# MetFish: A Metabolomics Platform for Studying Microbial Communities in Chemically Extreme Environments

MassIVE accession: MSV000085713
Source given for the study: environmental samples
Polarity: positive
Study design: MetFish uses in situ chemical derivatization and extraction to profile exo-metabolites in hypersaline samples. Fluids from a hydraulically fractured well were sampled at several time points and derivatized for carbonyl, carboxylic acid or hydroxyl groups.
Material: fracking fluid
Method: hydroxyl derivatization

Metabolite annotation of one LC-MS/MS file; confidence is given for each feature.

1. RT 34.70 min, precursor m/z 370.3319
Large, > 25 %: 88.0765 [C4H10NO+] / 106.0869 [C4H12NO2+]
Small, ≤ 25 %: 70.0660 [C4H8N+] / 86.0972 / 309.2795 [C20H37O2+] / 352.3238 [C22H42NO2+]
Level 3: C22H43NO3 | [M+H]+ | FA 18:1 amide of diethanolamine or isomer.

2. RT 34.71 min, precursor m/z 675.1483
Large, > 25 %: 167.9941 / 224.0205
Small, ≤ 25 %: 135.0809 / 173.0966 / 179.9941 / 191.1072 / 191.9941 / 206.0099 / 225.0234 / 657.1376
Unassigned.

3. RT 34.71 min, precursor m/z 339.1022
Large, > 25 %: 116.0534 [C5H10NS+] / 167.9941 [C7H6NS2+] / 172.1160 [C9H18NS+] / 180.0521 / 191.1073
Small, ≤ 25 %: 57.0708 [C4H9+] / 59.9911 [CH2NS+] / 107.0495 / 135.0809 / 166.0364 / 168.9974 / 169.9897 / 171.0467 / 173.0968 / 179.9948 [C8H6NS2+] / 181.0500 / 191.9939 [C9H6NS2+] / 192.1104 / 206.0096 [C10H8NS2+] / 207.0171 / 224.0203 / 225.0232 / 226.0166 / 246.0810
C16H23N2S3+; most likely C16H22N2S3 as [M+H]+. No structure assigned. Likely class: Benzothiazoles.
Possible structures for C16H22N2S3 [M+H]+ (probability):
- CC(C)CN(CC(C)C)C(=S)Sc1nc2ccccc2s1, p=0.16
- CCCCN(CCCC)C(=S)Sc1nc2ccccc2s1 (in silico), p=0.04
- other, p=0.80

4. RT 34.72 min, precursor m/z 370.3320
Large, > 25 %: 88.0765 [C4H10NO+] / 106.0869 [C4H12NO2+]
Small, ≤ 25 %: 70.0660 [C4H8N+] / 86.0972 / 309.2797 [C20H37O2+] / 352.3230 [C22H42NO2+]
[M+H]+ of C22H43NO3. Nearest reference: FA 18:1 amide of diethanolamine; the fit is partial. (N-acyl amide)

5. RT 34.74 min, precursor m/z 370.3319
Large, > 25 %: 88.0765 [C4H10NO+] / 106.0869 [C4H12NO2+]
Small, ≤ 25 %: 70.0660 [C4H8N+] / 86.0972 / 309.2797 [C20H37O2+] / 352.3229 [C22H42NO2+]
C22H43NO3, [M+H]+: FA 18:1 amide of diethanolamine or an isomer (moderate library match).

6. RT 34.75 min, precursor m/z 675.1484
Large, > 25 %: 167.9941 / 224.0204
Small, ≤ 25 %: 135.0809 [C9H11O+] / 148.0759 / 173.0966 [C12H13O+] / 179.9942 / 191.1072 / 206.0098 / 225.0232 / 657.1393
Best formula C23H27FN8O13S as [M+H]+; not identified further.

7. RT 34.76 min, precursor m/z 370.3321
Large, > 25 %: 88.0765 [C4H10NO+] / 106.0869 [C4H12NO2+]
Small, ≤ 25 %: 70.0660 [C4H8N+] / 86.0973 / 309.2795 [C20H37O2+] / 352.3242 [C22H42NO2+]
Level 3: C22H43NO3 | [M+H]+ | FA 18:1 amide of diethanolamine or isomer.

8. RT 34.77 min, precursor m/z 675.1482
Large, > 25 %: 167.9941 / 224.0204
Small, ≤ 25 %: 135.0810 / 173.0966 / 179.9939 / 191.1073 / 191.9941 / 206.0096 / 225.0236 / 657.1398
Not annotated.

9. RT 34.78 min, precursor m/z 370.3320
Large, > 25 %: 88.0764 [C4H10NO+] / 106.0869 [C4H12NO2+]
Small, ≤ 25 %: 70.0660 [C4H8N+] / 86.0973 / 309.2796 [C20H37O2+] / 352.3233 [C22H42NO2+]
[M+H]+ of C22H43NO3. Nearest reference: FA 18:1 amide of diethanolamine; the fit is partial. Class: N-acyl amide.

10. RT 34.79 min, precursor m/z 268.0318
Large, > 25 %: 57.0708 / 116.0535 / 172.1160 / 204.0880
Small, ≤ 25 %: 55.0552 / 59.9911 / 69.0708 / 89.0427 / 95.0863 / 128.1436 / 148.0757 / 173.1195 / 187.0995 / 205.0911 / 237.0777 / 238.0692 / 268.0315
No confident match or formula.

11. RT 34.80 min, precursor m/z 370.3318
Large, > 25 %: 88.0765 [C4H10NO+] / 106.0869 [C4H12NO2+]
Small, ≤ 25 %: 70.0660 [C4H8N+] / 86.0970 / 309.2797 [C20H37O2+]
[M+H]+ of C22H43NO3. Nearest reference: FA 18:1 amide of diethanolamine; the fit is partial. (N-acyl amide)

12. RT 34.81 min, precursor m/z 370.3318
Large, > 25 %: 88.0765 [C4H10NO+] / 106.0870 [C4H12NO2+]
Small, ≤ 25 %: 70.0660 [C4H8N+] / 86.0972 / 309.2798 [C20H37O2+] / 352.3226 [C22H42NO2+]
Tentative: FA 18:1 amide of diethanolamine (C22H43NO3, [M+H]+).

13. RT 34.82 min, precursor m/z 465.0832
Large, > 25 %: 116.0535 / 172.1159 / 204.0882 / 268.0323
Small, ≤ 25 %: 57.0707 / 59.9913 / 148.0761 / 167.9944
Unassigned.

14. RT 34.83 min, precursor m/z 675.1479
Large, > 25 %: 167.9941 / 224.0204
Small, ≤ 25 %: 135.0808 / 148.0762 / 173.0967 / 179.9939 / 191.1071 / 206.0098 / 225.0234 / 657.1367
No annotation.

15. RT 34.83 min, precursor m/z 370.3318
Large, > 25 %: 88.0764 [C4H10NO+] / 106.0869 [C4H12NO2+]
Small, ≤ 25 %: 70.0660 [C4H8N+] / 86.0972 / 309.2796 [C20H37O2+] / 352.3235 [C22H42NO2+]
Level 3: C22H43NO3 | [M+H]+ | FA 18:1 amide of diethanolamine or isomer. Belongs to N-acyl amide.

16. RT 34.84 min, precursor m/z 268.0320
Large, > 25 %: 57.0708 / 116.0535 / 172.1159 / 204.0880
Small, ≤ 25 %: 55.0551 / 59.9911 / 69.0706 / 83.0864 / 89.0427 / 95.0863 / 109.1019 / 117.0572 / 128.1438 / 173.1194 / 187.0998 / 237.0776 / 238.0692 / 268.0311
Unassigned.

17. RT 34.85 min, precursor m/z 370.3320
Large, > 25 %: 88.0765 [C4H10NO+] / 106.0869 [C4H12NO2+]
Small, ≤ 25 %: 70.0660 [C4H8N+] / 86.0972 / 309.2795 [C20H37O2+] / 352.3225 [C22H42NO2+]
Tentative: FA 18:1 amide of diethanolamine (C22H43NO3, [M+H]+).

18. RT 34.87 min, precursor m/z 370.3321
Large, > 25 %: 88.0765 [C4H10NO+] / 106.0869 [C4H12NO2+]
Small, ≤ 25 %: 70.0660 [C4H8N+] / 86.0972 / 309.2795 [C20H37O2+]
Tentative: FA 18:1 amide of diethanolamine (C22H43NO3, [M+H]+).
